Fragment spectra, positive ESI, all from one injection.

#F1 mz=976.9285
563.503 : 12 / 577.518 : 251 [C37H69O4+] / 591.534 : 39 [C38H71O4+] / 601.519 : 11 / 605.550 : 128 [C39H73O4+] / 627.534 : 12 /
629.549 : 18 / 675.628 : 136 [C44H83O4+] / 677.644 : 352 [C44H85O4+] / 679.566 : 11 / 689.645 : 36 [C45H85O4+] / 703.659 : 267 [C46H87O4+] /
717.675 : 11 / 959.804 : 20 / 976.925 : 1000 [C62H122NO6+ precursor]
Interpretation: Lipid: TG 59:1 (C62H118O6, [M+NH4]+). RT 11.7 min.

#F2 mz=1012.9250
599.503 : 25 [C39H67O4+] / 601.519 : 368 [C39H69O4+] / 603.534 : 13 / 687.628 : 13 / 713.644 : 391 [C47H85O4+] / 715.660 : 394 [C47H87O4+] /
977.889 : 12 / 995.901 : 106 [C65H119O6+ (NH3 lost)] / 1012.927 : 1000 [C65H122NO6+ precursor]
Interpretation: triacylglycerol; TG 62:4; C65H118O6; [M+NH4]+. Only the total of carbons and double bonds is known. RT 11.3 min.

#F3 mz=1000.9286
601.518 : 305 [C39H69O4+] / 615.536 : 13 [C40H71O4+] / 687.628 : 10 / 701.643 : 296 [C46H85O4+] / 703.659 : 292 [C46H87O4+] / 983.897 : 41 [C64H119O6+ (NH3 lost)] /
1000.925 : 1000 [C64H122NO6+ precursor]
Interpretation: Level 3: TG 61:3 | C64H118O6 | [M+NH4]+. RT 11.5 min.

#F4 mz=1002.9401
195.037 : 8 / 263.239 : 7 / 575.501 : 57 [C37H67O4+] / 589.516 : 20 / 599.510 : 12 / 600.507 : 23 /
601.515 : 24 / 602.523 : 36 / 603.533 : 180 [C39H71O4+] / 604.543 : 8 / 605.539 : 7 / 617.546 : 16 /
631.567 : 8 [C41H75O4+] / 653.556 : 7 / 655.570 : 8 / 687.624 : 8 / 689.652 : 14 / 701.641 : 115 /
703.658 : 184 [C46H87O4+] / 705.676 : 167 [C46H89O4+] / 715.656 : 20 / 729.675 : 65 [C48H89O4+] / 906.760 : 7 / 907.776 : 8 /
933.785 : 6 / 985.817 : 6 / 985.911 : 13 / 1002.940 : 1000 [C64H124NO6+ precursor]
Interpretation: Lipid: TG 61:2 (C64H120O6, [M+NH4]+). Only the total of carbons and double bonds is known. RT 11.8 min.

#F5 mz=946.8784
263.238 : 18 [C18H31O+] / 547.473 : 15 / 561.488 : 19 [C36H65O4+] / 575.504 : 338 [C37H67O4+] / 577.518 : 30 [C37H69O4+] / 589.519 : 27 [C38H69O4+] /
599.503 : 35 / 603.534 : 184 [C39H71O4+] / 605.549 : 14 / 617.551 : 28 [C40H73O4+] / 619.568 : 16 / 631.566 : 29 [C41H75O4+] /
633.584 : 21 [C41H77O4+] / 645.582 : 97 [C42H77O4+] / 647.598 : 292 [C42H79O4+] / 649.517 : 17 / 649.613 : 403 [C42H81O4+] / 659.597 : 28 [C43H79O4+] /
673.613 : 381 [C44H81O4+] / 675.628 : 22 [C44H83O4+] / 687.631 : 26 [C45H83O4+] / 701.643 : 19 [C46H85O4+] / 929.852 : 20 [C60H113O6+ (NH3 lost)] / 946.879 : 1000 [C60H116NO6+ precursor]
Interpretation: [M+NH4]+ of TG 57:2, C60H112O6 (rule-based lipid annotation). RT 11.2 min.

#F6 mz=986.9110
263.236 : 23 / 575.503 : 167 [C37H67O4+] / 601.519 : 500 [C39H69O4+] / 603.533 : 265 [C39H71O4+] / 629.549 : 24 / 659.596 : 22 /
685.612 : 131 [C45H81O4+] / 687.628 : 706 [C45H83O4+] / 689.643 : 640 [C45H85O4+] / 713.643 : 189 [C47H85O4+] / 969.884 : 128 [C63H117O6+ (NH3 lost)] / 983.773 : 30 /
986.910 : 1000 [C63H120NO6+ precursor]
Interpretation: triacylglycerol; TG 60:3; C63H116O6; [M+NH4]+. RT 11.3 min.

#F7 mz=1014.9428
575.502 : 42 [C37H67O4+] / 601.518 : 53 [C39H69O4+] / 603.534 : 296 [C39H71O4+] / 629.548 : 21 [C41H73O4+] / 631.564 : 17 / 687.627 : 24 [C45H83O4+] /
713.643 : 88 [C47H85O4+] / 715.659 : 493 [C47H87O4+] / 717.673 : 178 [C47H89O4+] / 741.673 : 48 [C49H89O4+] / 997.911 : 52 / 1014.942 : 1000 [C65H124NO6+ precursor]
Interpretation: Lipid: TG 62:3 (C65H120O6, [M+NH4]+). RT 11.5 min.

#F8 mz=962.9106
549.488 : 25 [C35H65O4+] / 577.518 : 494 [C37H69O4+] / 605.548 : 86 [C39H73O4+] / 661.612 : 94 [C43H81O4+] / 663.627 : 502 [C43H83O4+] / 689.643 : 520 [C45H85O4+] /
717.675 : 26 [C47H89O4+] / 962.910 : 1000 [C61H120NO6+ precursor]
Interpretation: [M+NH4]+ of TG 58:1, C61H116O6 (rule-based lipid annotation). RT 11.5 min.

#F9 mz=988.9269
575.502 : 179 [C37H67O4+] / 603.534 : 411 [C39H71O4+] / 687.628 : 197 [C45H83O4+] / 689.643 : 492 [C45H85O4+] / 691.659 : 311 [C45H87O4+] / 715.658 : 198 [C47H87O4+] /
971.897 : 21 [C63H119O6+ (NH3 lost)] / 985.788 : 18 / 988.926 : 1000 [C63H122NO6+ precursor]
Interpretation: [M+NH4]+ of TG 60:2, C63H118O6 (rule-based lipid annotation). Only the total of carbons and double bonds is known. RT 11.6 min.

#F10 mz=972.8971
263.237 : 11 / 573.490 : 23 [C37H65O4+] / 577.528 : 9 / 587.497 : 16 / 601.519 : 271 [C39H69O4+] / 603.530 : 31 /
615.539 : 9 / 649.617 : 9 / 671.599 : 9 / 673.612 : 281 [C44H81O4+] / 675.629 : 277 [C44H83O4+] / 687.626 : 13 [C45H83O4+] /
701.643 : 12 [C46H85O4+] / 955.783 : 10 / 955.868 : 47 [C62H115O6+ (NH3 lost)] / 969.863 : 10 / 972.894 : 1000 [C62H118NO6+ precursor]
Interpretation: triacylglycerol; TG 59:3; C62H114O6; [M+NH4]+. RT 11.3 min.

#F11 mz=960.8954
263.237 : 23 [C18H31O+] / 575.503 : 488 [C37H67O4+] / 577.516 : 56 / 603.534 : 383 [C39H71O4+] / 631.566 : 40 [C41H75O4+] / 633.580 : 19 /
659.597 : 167 [C43H79O4+] / 661.613 : 533 [C43H81O4+] / 663.628 : 543 [C43H83O4+] / 687.628 : 544 [C45H83O4+] / 689.643 : 43 [C45H85O4+] / 943.870 : 31 [C61H115O6+ (NH3 lost)] /
957.853 : 22 / 960.894 : 1000 [C61H118NO6+ precursor]
Interpretation: Level 3: TG 58:2 | C61H114O6 | [M+NH4]+. RT 11.3 min.

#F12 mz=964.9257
551.503 : 163 [C35H67O4+] / 579.535 : 155 [C37H71O4+] / 663.628 : 196 [C43H83O4+] / 691.658 : 481 [C45H87O4+] / 719.692 : 22 [C47H91O4+] / 879.739 : 51 /
882.760 : 62 / 906.761 : 20 / 964.924 : 1000 [C61H122NO6+ precursor]
Interpretation: [M+NH4]+ of TG 58:0, C61H118O6 (rule-based lipid annotation). RT 11.8 min.

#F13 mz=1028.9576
195.036 : 94 / 196.038 : 12 / 577.518 : 7 [C37H69O4+] / 601.518 : 144 [C39H69O4+] / 603.538 : 14 [C39H71O4+] / 615.530 : 13 /
629.550 : 10 [C41H73O4+] / 701.647 : 9 [C46H85O4+] / 715.658 : 13 [C47H87O4+] / 729.675 : 169 [C48H89O4+] / 731.691 : 180 [C48H91O4+] / 755.696 : 7 /
882.757 : 8 / 907.771 : 6 / 908.778 : 7 / 969.768 : 6 / 998.810 : 6 / 1011.934 : 24 [C66H123O6+ (NH3 lost)] /
1028.955 : 1000 [C66H126NO6+ precursor]
Interpretation: C66H126NO6+; most likely C66H122O6 as [M+NH4]+. No structure assigned. Likely class: Glycerolipids. RT 11.8 min.

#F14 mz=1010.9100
575.502 : 14 [C37H67O4+] / 599.502 : 175 [C39H67O4+] / 601.520 : 13 / 625.518 : 19 [C41H69O4+] / 627.533 : 24 [C41H71O4+] / 647.601 : 13 /
649.614 : 19 [C42H81O4+] / 653.549 : 17 [C43H73O4+] / 661.612 : 58 [C43H81O4+] / 673.607 : 17 / 687.626 : 32 [C45H83O4+] / 711.627 : 52 [C47H83O4+] /
713.643 : 352 [C47H85O4+] / 715.657 : 27 [C47H87O4+] / 737.642 : 21 [C49H85O4+] / 975.876 : 14 [C65H115O5+ (H2O + NH3 lost)] / 993.885 : 150 [C65H117O6+ (NH3 lost)] / 1010.911 : 1000 [C65H120NO6+ precursor]
Interpretation: [M+NH4]+ of TG 62:5, C65H116O6 (rule-based lipid annotation). Sum composition; the individual chains are not resolved. RT 11.2 min.

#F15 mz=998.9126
599.503 : 285 [C39H67O4+] / 601.521 : 17 / 699.626 : 35 [C46H83O4+] / 701.643 : 522 [C46H85O4+] / 703.660 : 18 / 963.873 : 16 /
981.884 : 146 [C64H117O6+ (NH3 lost)] / 998.910 : 1000 [C64H120NO6+ precursor]
Interpretation: Level 3: TG 61:4 | C64H116O6 | [M+NH4]+. RT 11.3 min.

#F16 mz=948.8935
295.242 : 34 / 313.253 : 55 [C22H33O+] / 315.269 : 34 / 337.275 : 45 [C21H37O3+] / 339.290 : 39 [C21H39O3+] / 549.488 : 75 [C35H65O4+] /
563.503 : 51 [C36H67O4+] / 577.518 : 451 [C37H69O4+] / 578.523 : 36 / 599.501 : 393 / 600.509 : 40 / 601.519 : 953 /
603.534 : 140 / 604.536 : 32 / 605.552 : 48 [C39H73O4+] / 627.536 : 81 / 647.599 : 58 [C42H79O4+] / 649.519 : 310 /
649.613 : 508 [C42H81O4+] / 651.534 : 783 / 675.628 : 473 [C44H83O4+] / 689.648 : 50 [C45H85O4+] / 703.660 : 69 [C46H87O4+] / 913.761 : 44 /
931.775 : 501 / 945.809 : 33 / 948.890 : 1000 [C60H118NO6+ precursor]
Interpretation: Level 3: TG 57:1 | C60H114O6 | [M+NH4]+. RT 11.4 min.

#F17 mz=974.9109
263.237 : 11 / 561.487 : 11 / 575.503 : 200 [C37H67O4+] / 589.519 : 31 [C38H69O4+] / 603.534 : 159 [C39H71O4+] / 625.516 : 11 /
627.532 : 15 / 653.551 : 9 / 673.612 : 85 [C44H81O4+] / 675.627 : 139 [C44H83O4+] / 677.547 : 10 / 677.643 : 282 [C44H85O4+] /
687.628 : 23 [C45H83O4+] / 701.643 : 216 [C46H85O4+] / 703.658 : 11 / 715.657 : 11 / 957.791 : 14 / 957.888 : 13 [C62H117O6+ (NH3 lost)] /
971.820 : 11 / 974.911 : 1000 [C62H120NO6+ precursor]
Interpretation: Lipid: TG 59:2 (C62H116O6, [M+NH4]+). RT 11.5 min.

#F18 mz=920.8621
263.236 : 22 [C18H31O+] / 265.252 : 22 [C18H33O+] / 287.238 : 16 / 337.274 : 33 [C21H37O3+] / 339.289 : 18 [C21H39O3+] / 521.456 : 26 [C33H61O4+] /
549.487 : 93 [C35H65O4+] / 551.503 : 14 / 563.499 : 26 / 573.484 : 19 / 575.502 : 60 / 577.516 : 141 /
591.536 : 52 [C38H71O4+] / 599.503 : 324 / 600.508 : 21 / 601.516 : 169 / 602.523 : 40 / 603.532 : 151 /
604.539 : 14 / 605.549 : 199 [C39H73O4+] / 607.564 : 45 [C39H75O4+] / 619.567 : 274 [C40H75O4+] / 621.581 : 407 [C40H77O4+] / 623.502 : 160 /
633.584 : 50 [C41H77O4+] / 647.505 : 19 / 647.597 : 190 [C42H79O4+] / 649.616 : 28 [C42H81O4+] / 661.611 : 16 / 675.628 : 77 [C44H83O4+] /
703.657 : 21 [C46H87O4+] / 883.773 : 32 / 885.731 : 14 / 903.746 : 78 / 920.859 : 1000 [C58H114NO6+ precursor]
Interpretation: Lipid: TG 55:1 (C58H110O6, [M+NH4]+). RT 11.2 min.

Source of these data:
Species named by the depositors: Homo sapiens/Rattus norvegicus
This injection: method: QTOF positive mode
Study: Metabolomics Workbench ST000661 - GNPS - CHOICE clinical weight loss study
